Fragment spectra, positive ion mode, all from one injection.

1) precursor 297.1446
strong (>30%): 192.102 [C11H14NO2+] 297.144 [precursor]
medium (5-30%): 57.070 [C4H9+] 69.070 [C5H9+] 81.070 [C6H9+] 84.081 [C5H10N+] 86.096 [C5H12N+] 126.055 [C6H8NO2+] 164.071 [C9H10NO2+] 194.117 [C11H16NO2+] 210.113 [C11H16NO3+ loss of C3H5NO2] 255.134 [C12H19N2O4+ loss of C2H2O]
weak (<5%): 55.055 [C4H7+] 62.042 72.877 73.047 83.085 [C6H11+] 93.070 [C7H9+] 167.094 247.237 266.999
C14H21N2O5+; most likely C14H20N2O5 as [M+H]+. No structure assigned. Retention 2.0 min.
Possible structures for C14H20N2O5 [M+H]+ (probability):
CC(=O)NC(CCCCn1cc(O)c(=O)cc1C)C(=O)O (in silico), p=0.07
CC(=O)NC(CCCCn1ccc(=O)c(O)c1C)C(=O)O (in silico), p=0.05
CC(=O)NC(CCCCNCC(=O)c1ccco1)C(=O)O (in silico), p=0.04
other, p=0.84

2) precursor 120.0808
strong (>30%): 103.054 [C8H7+ loss of NH3] 120.081 [precursor]
medium (5-30%): 93.070 [C7H9+ loss of HCN]
weak (<5%): 56.050 [C3H6N+ loss of C5H4] 65.039 66.890 74.060 79.906 91.065 92.049 [C6H6N+ loss of C2H4] 95.049 97.007 105.045 110.060
The ion is C8H10N+. Retention 1.3 min.

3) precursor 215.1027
strong (>30%): 70.065 [C4H8N+] 72.081 [C4H10N+] 116.071 [C5H10NO2+ loss of C4H5NO2] 198.076 [C9H12NO4+ loss of NH3]
medium (5-30%): 55.054 [C4H7+] 124.076 [C7H10NO+ loss of C2H5NO3] 170.081 [C8H12NO3+ loss of CH3NO]
weak (<5%): 55.018 72.044 74.096 98.060 100.039 114.055 [C5H8NO2+] 125.071 152.070 169.061 198.113 215.103 [precursor]
C9H15N2O4+; most likely C9H14N2O4 as [M+H]+. No structure assigned. Retention 1.3 min.
Possible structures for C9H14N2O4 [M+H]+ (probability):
NC(=O)CCC(=O)N1CCCC1C(=O)O (in silico), p=0.18
other, p=0.82

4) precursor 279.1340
strong (>30%): 70.065 [C4H8N+] 116.071 [C5H10NO2+] 136.076 [C8H10NO+] 149.023 [C8H5O3+]
medium (5-30%): 67.054 81.070 108.044 119.049 [C8H7O+] 120.081 124.087 132.066 204.044 219.056 279.133 [precursor]
weak (<5%): 53.039 57.070 80.894 95.085 114.055 [C5H8NO2+] 121.064 128.946 131.874 189.100 202.898 204.780 255.918 262.107 [C14H16NO4+ loss of NH3]
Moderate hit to tyrosyl-proline, C1CCC(C(=O)O)N1C(=O)C(N)Cc1ccc(O)cc1; C14H18N2O4 as [M+H]+. The formula is firmer than the structure. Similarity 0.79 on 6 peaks. Retention 2.0 min.

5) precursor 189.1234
strong (>30%): 86.096 [C5H12N+] 143.118 [C7H15N2O+ loss of CH2O2]
medium (5-30%): 69.070 [C5H9+] 75.055 [C2H7N2O+] 111.091 [C6H11N2+ loss of C2H6O3] 132.102 [C6H14NO2+ loss of C2H3NO] 155.081 [C7H11N2O2+ loss of CH6O] 156.089
weak (<5%): 55.054 72.081 90.017 105.069 114.037 164.215 189.124 [precursor]
C8H17N2O3+; most likely C8H16N2O3 as [M+H]+. No structure assigned. Retention 1.9 min.
Possible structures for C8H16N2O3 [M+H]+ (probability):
Gly-Ile, CCC(C)C(NC(=O)CN)C(=O)O, p=0.16
Gly-Leu, CC(C)CC(NC(=O)CN)C(=O)O, p=0.12
other, p=0.72

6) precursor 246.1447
strong (>30%): 69.070 [C5H9+] 86.096 [C5H12N+] 87.055 [C3H7N2O+] 110.024 [C5H4NO2+] 113.107 [C6H13N2+] 141.102 [C7H13N2O+] 166.086 [C9H12NO2+ loss of CH8N2O2] 187.108 [C8H15N2O3+ loss of C2H5NO] 212.092 229.119 [C10H17N2O4+ loss of NH3]
medium (5-30%): 54.084 70.029 [C3H4NO+] 70.065 [C4H8N+] 85.040 [C3H5N2O+] 98.023 [C4H4NO2+] 102.941 124.039 [C6H6NO2+] 132.102 [C6H14NO2+] 155.119 [C8H15N2O+ loss of C2H5NO3] 183.112 [C9H15N2O2+ loss of CH5NO2] 200.071 200.139 [C9H18N3O2+ loss of CH2O2] 211.108 [C10H15N2O3+ loss of H2O + NH3] 228.134 [C10H18N3O3+ loss of H2O] 232.836 246.145 [precursor]
C10H20N3O4+; most likely C10H19N3O4 as [M+H]+. No structure assigned. Class: Carboxylic acids and derivatives. Retention 1.9 min.
Possible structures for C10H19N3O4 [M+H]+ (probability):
Asparaginyl-Isoleucine, CCC(C)C(NC(=O)C(N)CC(N)=O)C(=O)O, p=0.18
Asn-Leu, CC(C)CC(NC(=O)C(N)CC(N)=O)C(=O)O, p=0.04
other, p=0.78

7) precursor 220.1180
strong (>30%): 90.055 [C3H8NO2+] 202.107 [C9H16NO4+ loss of H2O] 220.118 [precursor]
medium (5-30%): 57.070 [C4H9+] 59.049 [C3H7O+] 67.054 [C5H7+] 70.029 [C3H4NO+] 72.044 [C3H6NO+] 85.065 [C5H9O+] 95.049 [C6H7O+] 98.024 [C4H4NO2+] 103.075 [C5H11O2+ from *C(O)C(C)(C)CO] 116.034 [C4H6NO3+ from *C(=O)NCCC(=O)O] 124.076 [C7H10NO+ loss of C2H8O4] 142.086 [C7H12NO2+ loss of C2H6O3] 184.097 [C9H14NO3+ loss of 2 H2O]
weak (<5%): 69.070 [C5H9+] 73.028 [C3H5O2+] 74.023 [C2H4NO2+] 86.096 [C5H12N+] 87.080 [C5H11O+] 96.081 [C6H10N+] 100.039 [C4H6NO2+] 113.060 [C6H9O2+] 131.071 [C6H11O3+ from *C(=O)C(O)C(C)(C)CO] 160.097 [C7H14NO3+ from *CNC(=O)C(O)C(C)(C)CO] 166.086 [C9H12NO2+ loss of 3 H2O] 174.113 [C8H16NO3+ loss of CH2O2]
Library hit: pantothenic acid; C9H17NO5; [M+H]+; CC(C)(CO)C(O)C(=O)NCCC(=O)O. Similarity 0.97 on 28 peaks. Retention 2.0 min.

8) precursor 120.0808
strong (>30%): 120.081 [precursor]
medium (5-30%): 93.070 [C7H9+ loss of HCN] 103.054 [C8H7+ loss of NH3]
weak (<5%): 61.026 65.039 [C5H5+ loss of C3H5N] 74.060 75.934 91.063 92.049 [C6H6N+ loss of C2H4] 95.049 97.007
The ion is C8H10N+. Retention 2.2 min.

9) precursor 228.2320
strong (>30%): 228.232 [precursor]
medium (5-30%): 70.065 [C4H8N+]
weak (<5%): 55.934 57.034 [C3H5O+] 57.070 [C4H9+] 72.937 85.029 90.947 95.086 [C7H11+] 181.950 186.957 210.076
C14H30NO+; most likely C14H29NO as [M+H]+. No structure assigned. Retention 1.5 min.
Possible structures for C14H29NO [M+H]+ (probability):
Tetradecanamide, CCCCCCCCCCCCCC(N)=O, p=0.32
other, p=0.68

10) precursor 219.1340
strong (>30%): 60.045 [C2H6NO+] 86.096 [C5H12N+] 132.102 [C6H14NO2+ loss of C3H5NO2]
medium (5-30%): 113.964 159.970 173.129 [C8H17N2O2+ loss of CH2O2] 201.124 [C9H17N2O3+ loss of H2O] 219.134 [precursor]
[M+H]+, C9H18N2O4, CC(C)CC(NC(=O)C(N)CO)C(=O)O, Serylleucine [level 2] Regioisomers cannot be ruled out by MS2. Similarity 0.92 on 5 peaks. Retention 1.9 min.

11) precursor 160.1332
strong (>30%): 114.128 [C7H16N+ loss of CH2O2] 160.133 [precursor]
medium (5-30%): 56.942 69.070 [C5H9+ loss of C3H9NO2] 72.937 98.060 [C5H8NO+ loss of C3H10O] 113.964 131.974 142.086
weak (<5%): 55.055 55.935 58.065 59.049 60.081 69.034 70.065 72.081 73.065 85.089 86.060 90.948 101.060 108.958 114.055 118.065 124.076 141.959
The ion is C8H18NO2+. Class: Carboxylic acids and derivatives. Retention 1.2 min.

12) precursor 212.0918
strong (>30%): 70.065 [C4H8N+] 184.097 [C9H14NO3+ loss of CO] 212.091 [precursor]
medium (5-30%): 69.070 [C5H9+] 86.096 110.024 [C5H4NO2+] 114.055 [C5H8NO2+ loss of C5H6O2] 116.070 [C5H10NO2+ loss of C5H4O2] 166.086 [C9H12NO2+ loss of CH2O2]
weak (<5%): 102.086 107.040 126.054 134.131 138.091 152.071 184.042 188.924 197.110
The ion is C10H14NO4+. Retention 1.9 min.

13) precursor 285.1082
strong (>30%): 180.065 [C9H10NO3+] 208.061 [C10H10NO4+ loss of C2H7NO2] 225.087 [C10H13N2O4+ loss of C2H4O2] 232.060 [C12H10NO4+ loss of 2 H2O + NH3] 250.071 [C12H12NO5+ loss of H2O + NH3]
medium (5-30%): 51.936 53.979 72.017 84.081 [C5H10N+] 95.085 [C7H11+] 108.045 [C6H6NO+] 108.081 [C7H10N+] 136.076 [C8H10NO+] 152.071 [C8H10NO2+] 161.071 [C9H9N2O+] 176.071 [C10H10NO2+] 182.082 [C9H12NO3+] 207.076 [C10H11N2O3+ loss of C2H6O3] 222.076 [C11H12NO4+ loss of CH5NO2] 249.088 262.977
The ion is C12H17N2O6+. Retention 2.3 min.

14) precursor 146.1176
strong (>30%): 100.112 [C6H14N+ loss of CH2O2]
medium (5-30%): 72.081 [C4H10N+ loss of C3H6O2] 86.060 [C4H8NO+ loss of C3H8O] 118.065 123.965 128.950 146.117 [precursor]
weak (<5%): 51.071 55.054 55.935 58.065 59.049 64.927 72.044 84.081 85.088 91.063 100.021 100.076 101.110 101.116 112.112 114.972 128.049 128.071 139.827
The ion is C7H16NO2+. Retention 1.3 min.

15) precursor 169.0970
strong (>30%): 133.076 [C8H9N2+ loss of 2 H2O] 151.086 [C8H11N2O+ loss of H2O] 169.097 [precursor]
medium (5-30%): 67.054 [C5H7+] 70.065 [C4H8N+ loss of C4H5NO2] 78.034 [C5H4N+ loss of C3H9NO2] 81.070 [C6H9+ loss of C2H4N2O2] 84.044 [C4H6NO+ loss of C4H7NO] 95.049 [C6H7O+ loss of C2H6N2O] 95.085 [C7H11+ loss of CH2N2O2] 105.045 [C6H5N2+ loss of C2H8O2] 109.028 [C6H5O2+ loss of C2H8N2] 109.064 [C7H9O+ loss of CH4N2O] 121.076 [C7H9N2+ loss of CH4O2] 121.084 123.055 [C6H7N2O+ loss of C2H6O] 123.080 124.075 [C7H10NO+ loss of CH3NO] 125.071 [C6H9N2O+ loss of C2H4O] 141.065 [C6H9N2O2+ loss of C2H4]
weak (<5%): 59.887 66.997
The ion is C8H13N2O2+. Retention 1.3 min.

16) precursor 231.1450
strong (>30%): 114.066 [C4H8N3O+]
medium (5-30%): 72.081 [C4H10N+] 84.081 [C5H10N+] 101.023 [C4H5O3+] 125.023 [C6H5O3+] 126.091 [C7H12NO+] 231.145 [precursor]
weak (<5%): 55.018 69.033 [C4H5O+] 70.065 83.049 86.071 86.096 95.049 [C6H7O+] 97.028 [C5H5O2+] 99.044 100.076 113.059 114.037 115.039 [C5H7O3+] 118.086 [C5H12NO2+] 128.107 [C7H14NO+] 149.060 157.075 168.113 189.124 [C8H17N2O3+ loss of CH2N2] 195.065 213.075
C9H19N4O3+; most likely C9H18N4O3 as [M+H]+. No structure assigned. Class: Carboxylic acids and derivatives. Retention 1.3 min.
Possible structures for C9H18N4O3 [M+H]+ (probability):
CC(C)C(NC(=O)CN(C)C(=N)N)C(=O)O, p=0.30
CC(NC(=N)N)C(=O)NC(C(=O)O)C(C)C (in silico), p=0.07
other, p=0.63

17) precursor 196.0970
strong (>30%): 168.102 [C9H14NO2+ loss of CO] 196.097 [precursor]
medium (5-30%): 80.049 [C5H6N+] 89.060 [C4H9O2+] 108.044 [C6H6NO+ loss of C4H8O2] 117.057 [C8H7N+•] 124.076 [C7H10NO+ loss of C3H4O2] 136.076 [C8H10NO+ loss of C2H4O2] 150.055 [C8H8NO2+ loss of C2H6O] 150.091 [C9H12NO+ loss of CH2O2] 178.086 [C10H12NO2+ loss of H2O]
weak (<5%): 53.002 [C3HO+] 70.065 [C4H8N+] 79.054 [C6H7+] 83.930 87.044 [C4H7O2+] 94.065 [C6H8N+] 112.076 [C6H10NO+ loss of C4H4O2] 122.060 [C7H8NO+ loss of C3H6O2] 126.972 149.961 151.063 178.052
The ion is C10H14NO3+. Retention 1.3 min.

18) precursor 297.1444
strong (>30%): 192.102 [C11H14NO2+] 297.144 [precursor]
medium (5-30%): 55.054 [C4H7+] 57.070 [C4H9+] 67.054 [C5H7+] 69.070 [C5H9+] 81.070 [C6H9+] 83.086 [C6H11+] 84.081 [C5H10N+] 86.096 [C5H12N+] 93.070 [C7H9+] 95.085 [C7H11+] 107.085 [C8H11+] 126.055 [C6H8NO2+] 130.087 [C6H12NO2+] 164.070 [C9H10NO2+] 194.118 [C11H16NO2+] 210.112 [C11H16NO3+ loss of C3H5NO2] 255.134 [C12H19N2O4+ loss of C2H2O] 279.137
weak (<5%): 53.056 53.922 137.046 163.953
C14H21N2O5+; most likely C14H20N2O5 as [M+H]+. No structure assigned. Retention 1.5 min.
Possible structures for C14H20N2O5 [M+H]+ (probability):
CC(=O)NC(CCCCn1cc(O)c(=O)cc1C)C(=O)O (in silico), p=0.07
CC(=O)NC(CCCCn1ccc(=O)c(O)c1C)C(=O)O (in silico), p=0.05
CC(=O)NC(CCCCNCC(=O)c1ccco1)C(=O)O (in silico), p=0.04
other, p=0.84

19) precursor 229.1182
strong (>30%): 184.097 [C9H14NO3+ loss of CH3NO] 212.092 [C10H14NO4+ loss of NH3]
medium (5-30%): 70.065 [C4H8N+] 86.060 [C4H8NO+] 111.055 [C5H7N2O+] 114.055 [C5H8NO2+] 116.070 [C5H10NO2+] 183.077 [C8H11N2O3+ loss of C2H6O] 229.117 [precursor]
weak (<5%): 69.070 [C5H9+] 72.080 79.054 81.070 84.080 86.096 91.064 110.024 112.076 [C6H10NO+] 114.091 138.092 140.070 141.103 166.086 187.916 205.927 207.953 209.949 212.126
The ion is C10H17N2O4+. Class: Carboxylic acids and derivatives. Retention 1.7 min.

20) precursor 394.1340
strong (>30%): 150.055 [C8H8NO2+] 151.039 [C8H7O3+] 178.050 [C9H8NO3+] 179.034 [C9H7O4+] 358.112 [C15H20NO9+ loss of 2 H2O] 376.124 [C15H22NO10+ loss of H2O]
medium (5-30%): 60.045 [C2H6NO+] 79.054 [C6H7+] 81.033 [C5H5O+] 84.044 [C4H6NO+] 85.028 [C4H5O2+] 98.060 [C5H8NO+] 106.065 [C7H8N+] 108.044 [C6H6NO+] 109.029 [C6H5O2+] 110.060 [C6H8NO+] 122.060 [C7H8NO+] 123.044 [C7H7O2+] 132.044 [C8H6NO+] 134.036 [C8H6O2+•] 134.060 [C8H8NO+] 135.044 [C8H7O2+] 136.039 [C7H6NO2+] 182.045 [C8H8NO4+] 196.060 [C9H10NO4+] 238.071 298.092 [C13H16NO7+ loss of C2H8O4] 316.103 [C13H18NO8+ loss of C2H6O3]
The ion is C15H24NO11+. Retention 1.2 min.

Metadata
Source: Mus musculus
MS platform: Q Exactive
Material: feces
Genotype: Baat knockout
Extract: 70% methanol
Title: BAAT knockout mouse metabolome
Repository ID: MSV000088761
